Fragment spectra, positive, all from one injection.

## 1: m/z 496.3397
(86.0975, 3)
(104.1075, 11) "C5H14NO+"
(124.9998, 5) "C2H6O4P+"
(184.0727, 57) "C5H15NO4P+"
(258.1092, 2) "C8H21NO6P+"
(313.2734, 6) "C19H37O3+"
(419.2539, 2)
(468.3885, 1)
(473.3431, 2)
(478.3284, 39) "C24H49NO6P+ (H2O lost)"
(494.7557, 4)
(496.3372, 100) "C24H51NO7P+ (precursor)"
Result: lysophosphatidylcholine; LPC 16:0; C24H50NO7P; [M+H]+. The spectrum gives chain length, not branching or attachment site. RT = 1.7 min

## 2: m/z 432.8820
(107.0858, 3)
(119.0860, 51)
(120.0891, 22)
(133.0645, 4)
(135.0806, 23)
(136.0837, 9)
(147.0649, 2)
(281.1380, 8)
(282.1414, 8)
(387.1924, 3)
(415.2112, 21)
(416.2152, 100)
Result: No confident match or formula. RT = 0.8 min

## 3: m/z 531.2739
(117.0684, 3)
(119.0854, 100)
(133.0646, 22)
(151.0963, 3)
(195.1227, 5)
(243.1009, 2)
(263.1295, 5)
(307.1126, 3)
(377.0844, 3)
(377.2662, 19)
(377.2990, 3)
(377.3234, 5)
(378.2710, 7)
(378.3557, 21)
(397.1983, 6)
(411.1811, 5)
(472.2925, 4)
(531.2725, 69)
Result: Unknown. RT = 2.4 min

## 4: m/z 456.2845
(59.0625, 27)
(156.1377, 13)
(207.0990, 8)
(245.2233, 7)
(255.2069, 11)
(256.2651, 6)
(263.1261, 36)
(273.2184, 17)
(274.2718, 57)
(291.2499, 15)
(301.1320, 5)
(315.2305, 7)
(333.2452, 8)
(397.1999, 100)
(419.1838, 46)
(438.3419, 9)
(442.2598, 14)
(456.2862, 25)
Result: Not annotated. RT = 1.2 min

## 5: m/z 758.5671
(86.0975, 2)
(124.9996, 5) "C2H6O4P+"
(184.0720, 40) "C5H15NO4P+"
(184.8568, 5)
(184.9579, 4)
(185.0627, 4)
(185.1658, 3)
(478.3283, 1)
(496.3376, 5) "C24H51NO7P+"
(502.3267, 2) "C26H49NO6P+"
(575.4993, 2) "C37H67O4+"
(718.5916, 1)
(720.5570, 1)
(729.5876, 1)
(756.1390, 14)
(758.5601, 100) "C42H81NO8P+ (precursor)"
Result: Level 3: PC 34:2 | C42H80NO8P | [M+H]+. RT = 6.4 min

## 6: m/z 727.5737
(184.0734, 44) "C5H15NO4P+"
(528.4731, 15)
(652.4657, 23)
(711.5391, 69) "C40H76N2O6P+ (CH4 lost)"
(727.5727, 100) "C41H80N2O6P+ (precursor)"
Result: sphingomyelin; SM 36:3;O2; C41H79N2O6P; [M+H]+. Only the total of carbons and double bonds is known. RT = 5.6 min

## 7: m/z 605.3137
(159.0800, 1) "C11H11O+"
(213.1631, 1) "C16H21+"
(215.1425, 2) "C15H19O+"
(223.0514, 4) "C11H12O3P+"
(241.0620, 1)
(243.1739, 1) "C17H23O+"
(271.2053, 5) "C19H27O+"
(279.1146, 16)
(297.1247, 2)
(335.1773, 13) "C19H28O3P+"
(343.0853, 2)
(361.0956, 1)
(399.1481, 1)
(437.1273, 1)
(493.1892, 2)
(549.2509, 3)
(603.3798, 1)
(605.3130, 100) "C33H51O6P2+ (precursor)"
Result: Bis (2,4-di-tert-butylphenyl) pentaerythritol diphosphite, C33H50O6P2, [M+H]+, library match (level 2). SMILES CC(C)(C)c1ccc(OP2OCC3(CO2)COP(Oc2ccc(C(C)(C)C)cc2C(C)(C)C)OC3)c(C(C)(C)C)c1. RT = 7.3 min

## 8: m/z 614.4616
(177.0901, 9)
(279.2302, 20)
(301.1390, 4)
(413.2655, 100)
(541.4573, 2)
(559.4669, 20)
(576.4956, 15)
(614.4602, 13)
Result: No confident match or formula. RT = 4.0 min

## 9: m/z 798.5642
(149.0226, 9) "C8H5O3+"
(167.0331, 3)
(184.0725, 27) "C5H15NO4P+"
(279.1579, 4)
(391.2834, 48) "C24H39O4+"
(430.3875, 5) "C25H52NO4+"
(780.5517, 100) "C44H79NO8P+ (H2O lost)"
(798.5624, 66) "C44H81NO9P+ (precursor)"
Result: Ion C44H81NO9P+, likely [M+H]+ of C44H80NO9P; structure open. Likely class: Glycerophospholipids. RT = 4.1 min

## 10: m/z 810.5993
(124.9998, 1) "C2H6O4P+"
(184.0727, 35) "C5H15NO4P+"
(184.9600, 1)
(185.0714, 1)
(524.3691, 1)
(808.0035, 5)
(808.5795, 1)
(810.5947, 100) "C46H85NO8P+ (precursor)"
Result: [M+H]+ of PC 38:4, C46H84NO8P (rule-based lipid annotation). Only the total of carbons and double bonds is known. RT = 7.1 min

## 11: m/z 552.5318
(252.2684, 14) "C17H34N+"
(264.2677, 100) "C18H34N+"
(270.2786, 3)
(282.2789, 22) "C18H36NO+"
(504.5121, 6) "C34H66NO+ (CH4O2 lost)"
(516.5124, 20) "C35H66NO+ (2 H2O lost)"
(534.5215, 100) "C35H68NO2+ (H2O lost)"
(552.5331, 26) "C35H70NO3+ (precursor)"
Result: Level 3: Cer 18:1;O2/17:0 | C35H69NO3 | [M+H]+. RT = 7.2 min

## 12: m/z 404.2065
(69.0347, 5)
(93.0703, 3)
(105.0705, 45) "C8H9+"
(119.0481, 2)
(121.0646, 40) "C8H9O+"
(129.0547, 6) "C6H9O3+"
(147.0651, 7) "C6H11O4+"
(218.9423, 3)
(267.1217, 16) "C14H19O5+"
(281.1035, 3)
(347.1848, 6) "C20H27O5+ (C2H3NO lost)"
(369.1680, 2)
(387.1801, 100) "C22H27O6+ (NH3 lost)"
(404.2055, 16) "C22H30NO6+ (precursor)"
Result: Ion C22H30NO6+, likely [M+NH4]+ of C22H26O6; structure open. RT = 0.5 min.
Ranked candidates for C22H26O6 [M+NH4]+: Cc1ccc(C2OC3COC(c4ccc(C)cc4)OC3C(C(O)CO)O2)cc1: 0.47; Cc1cccc(C2OC3COC(c4cccc(C)c4)OC3C(C(O)CO)O2)c1: 0.06; Cc1ccccc1C1OC2COC(c3ccccc3C)OC2C(C(O)CO)O1: 0.05; Cc1ccc(C2OCC(C3OC(c4ccc(C)cc4)OC3C(O)CO)O2)cc1: 0.04; something else: 0.38

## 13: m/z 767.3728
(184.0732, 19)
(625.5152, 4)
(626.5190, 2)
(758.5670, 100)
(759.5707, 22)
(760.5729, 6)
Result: Not annotated. RT = 6.4 min

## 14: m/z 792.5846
(184.0729, 41) "C5H15NO4P+"
(185.0762, 1)
(758.5676, 70)
(759.5701, 33)
(760.5750, 3)
(767.5724, 5)
(782.5661, 3)
(783.5704, 4)
(784.5782, 4)
(785.5847, 3)
(789.6023, 2)
(792.5883, 100) "C46H83NO7P+ (precursor)"
Result: [M+H]+ of PC O-38:6, C46H82NO7P (rule-based lipid annotation). RT = 6.5 min

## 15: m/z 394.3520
(89.0610, 11)
(133.0856, 20)
(151.0960, 4)
(177.1117, 5)
(195.1221, 100) "C8H19O5+"
(377.0909, 5)
(377.3258, 39) "C21H45O5+ (NH3 lost)"
(394.3517, 18) "C21H48NO5+ (precursor)"
Result: Ion C21H48NO5+, likely [M+NH4]+ of C21H44O5; structure open. Likely class: Organooxygen compounds. RT = 2.2 min.
Ranked candidates for C21H44O5 [M+NH4]+: 2-[2-[2-(2-tridecoxyethoxy)ethoxy]ethoxy]ethanol, CCCCCCCCCCCCCOCCOCCOCCOCCO: 0.26; 2-[2-[2-[2-(11-methyldodecoxy)ethoxy]ethoxy]ethoxy]ethanol, CC(C)CCCCCCCCCCOCCOCCOCCOCCO: 0.03; something else: 0.71

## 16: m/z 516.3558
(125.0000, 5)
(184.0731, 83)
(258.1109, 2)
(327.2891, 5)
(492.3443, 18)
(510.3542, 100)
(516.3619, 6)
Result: No annotation. RT = 2.1 min

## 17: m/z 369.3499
(119.0867, 3)
(121.1008, 4) "C9H13+"
(123.1171, 3) "C9H15+"
(133.0992, 5)
(135.1154, 12) "C10H15+"
(147.1164, 18) "C11H15+"
(149.1315, 6) "C11H17+"
(151.1456, 3)
(159.1149, 3)
(161.1313, 13) "C12H17+"
(163.1482, 2) "C12H19+"
(175.1454, 6)
(189.1619, 4)
(215.1793, 3) "C16H23+"
(243.2089, 4) "C18H27+"
(259.2399, 2) "C19H31+"
(287.2731, 3) "C21H35+ (C6H10 lost)"
(369.3500, 100) "C27H45+ (precursor)"
Result: Composition C27H45+; not identified further. Likely class: Steroids and steroid derivatives. RT = 6.0 min

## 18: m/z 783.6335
(184.0732, 44) "C5H15NO4P+"
(185.0762, 3)
(186.0782, 1)
(600.5012, 2)
(724.4929, 3)
(762.5891, 22)
(783.6222, 100)
Result: Level 3: SM 40:3;O2 | C45H87N2O6P | [M+H]+. RT = 6.9 min

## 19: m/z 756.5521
(149.0219, 1)
(184.0719, 33) "C5H15NO4P+"
(312.3253, 2) "C20H42NO+"
(313.3276, 44)
(738.5330, 1)
(756.5478, 100) "C42H79NO8P+ (precursor)"
Result: Fragments are those of a phosphatidylcholine. Mass fits PC 34:3, C42H78NO8P, as [M+H]+. RT = 4.5 min

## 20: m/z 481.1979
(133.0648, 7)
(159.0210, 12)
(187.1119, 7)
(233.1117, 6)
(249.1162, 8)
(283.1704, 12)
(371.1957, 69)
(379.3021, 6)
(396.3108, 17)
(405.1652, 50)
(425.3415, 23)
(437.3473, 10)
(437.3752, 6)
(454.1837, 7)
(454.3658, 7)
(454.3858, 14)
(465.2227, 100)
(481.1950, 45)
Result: Not annotated. RT = 1.3 min

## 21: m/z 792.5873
(184.0733, 21) "C5H15NO4P+"
(651.5325, 4)
(734.5663, 1)
(760.5851, 1)
(761.5877, 1)
(769.5923, 14)
(790.0500, 1)
(792.5869, 100) "C46H83NO7P+ (precursor)"
Result: [M+H]+ of PC O-38:6, C46H82NO7P (rule-based lipid annotation). Only the total of carbons and double bonds is known. RT = 6.9 min

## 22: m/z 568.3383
(104.1074, 2)
(184.0728, 32) "C5H15NO4P+"
(526.3259, 4) "C28H49NO6P+ (C2H2O lost)"
(544.3370, 55)
(550.3263, 5) "C30H49NO6P+ (H2O lost)"
(568.3373, 100) "C30H51NO7P+ (precursor)"
Result: lysophosphatidylcholine; LPC 22:6; C30H50NO7P; [M+H]+. Double-bond position and branching are not determined. RT = 1.3 min

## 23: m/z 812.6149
(125.0000, 2) "C2H6O4P+"
(184.0732, 36) "C5H15NO4P+"
(184.8502, 1)
(184.9606, 2)
(185.0703, 1)
(524.3703, 2) "C26H55NO7P+"
(809.6382, 1)
(810.0135, 6)
(810.5952, 2)
(812.6112, 100) "C46H87NO8P+ (precursor)"
Result: PC 38:3, C46H86NO8P, [M+H]+; phosphatidylcholine by its class-specific fragments. RT = 7.3 min

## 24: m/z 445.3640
(57.0724, 3)
(69.0714, 3)
(121.1011, 3) "C9H13+"
(123.1149, 3)
(135.1168, 5) "C10H15+"
(137.0595, 3) "C8H9O2+"
(139.0747, 37) "C8H11O2+"
(149.1314, 5) "C11H17+"
(151.0730, 3)
(163.1475, 6) "C12H19+"
(165.0526, 5)
(165.0903, 6) "C10H13O2+"
(193.0843, 7) "C11H13O3+"
(289.2866, 9) "C21H37+"
(307.2972, 16) "C21H39O+"
(417.3709, 9) "C28H49O2+ (CO lost)"
(427.3531, 8) "C29H47O2+ (H2O lost)"
(445.3662, 100) "C29H49O3+ (precursor)"
Result: Composition C29H49O3+; not identified further. RT = 6.8 min

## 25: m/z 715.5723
(184.0728, 53) "C5H15NO4P+"
(307.2995, 1)
(427.3555, 1)
(445.3660, 15)
(697.5613, 1)
(715.5717, 100) "C40H80N2O6P+ (precursor)"
Result: Level 3: SM 35:2;O2 | C40H79N2O6P | [M+H]+. RT = 5.9 min

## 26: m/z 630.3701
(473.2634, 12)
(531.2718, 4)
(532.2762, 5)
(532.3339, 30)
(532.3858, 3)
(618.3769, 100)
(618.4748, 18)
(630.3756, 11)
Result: Not annotated. RT = 2.2 min

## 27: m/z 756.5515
(184.0731, 25) "C5H15NO4P+"
(542.4888, 5)
(666.4812, 7) "C38H69NO6P+ (C4H10O2 lost)"
(703.5704, 1)
(725.5551, 19)
(754.1297, 1)
(756.5497, 100) "C42H79NO8P+ (precursor)"
Result: phosphatidylcholine; PC 34:3; C42H78NO8P; [M+H]+. RT = 5.9 min

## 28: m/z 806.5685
(86.0977, 1)
(124.9996, 2) "C2H6O4P+"
(184.0726, 29) "C5H15NO4P+"
(184.8502, 1)
(184.8626, 1)
(184.9598, 2)
(185.0651, 1)
(185.1653, 1)
(496.3372, 1)
(550.3278, 1)
(621.4830, 1)
(623.4968, 1)
(745.4757, 1)
(782.5676, 3)
(802.5785, 1)
(803.9841, 6)
(804.5493, 5)
(806.5645, 100) "C46H81NO8P+ (precursor)"
Result: Lipid: PC 38:6 (C46H80NO8P, [M+H]+). RT = 6.2 min

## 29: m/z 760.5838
(86.0976, 1)
(124.9997, 3) "C2H6O4P+"
(184.0725, 42) "C5H15NO4P+"
(184.8500, 1)
(184.8631, 2)
(184.9589, 3)
(185.0669, 3)
(185.1667, 2)
(496.3369, 2) "C24H51NO7P+"
(504.3419, 1)
(577.5143, 1)
(742.5690, 2) "C42H81NO7P+ (H2O lost)"
(758.1481, 8)
(760.5781, 100) "C42H83NO8P+ (precursor)"
Result: Fragments are those of a phosphatidylcholine. Mass fits PC 34:1, C42H82NO8P, as [M+H]+. Sum composition; the individual chains are not resolved. RT = 6.9 min

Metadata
Source: Homo sapiens
Material: plasma
Study: Metabolomics Workbench ST000668 - GNPS - Diet manipulation on the lipidome
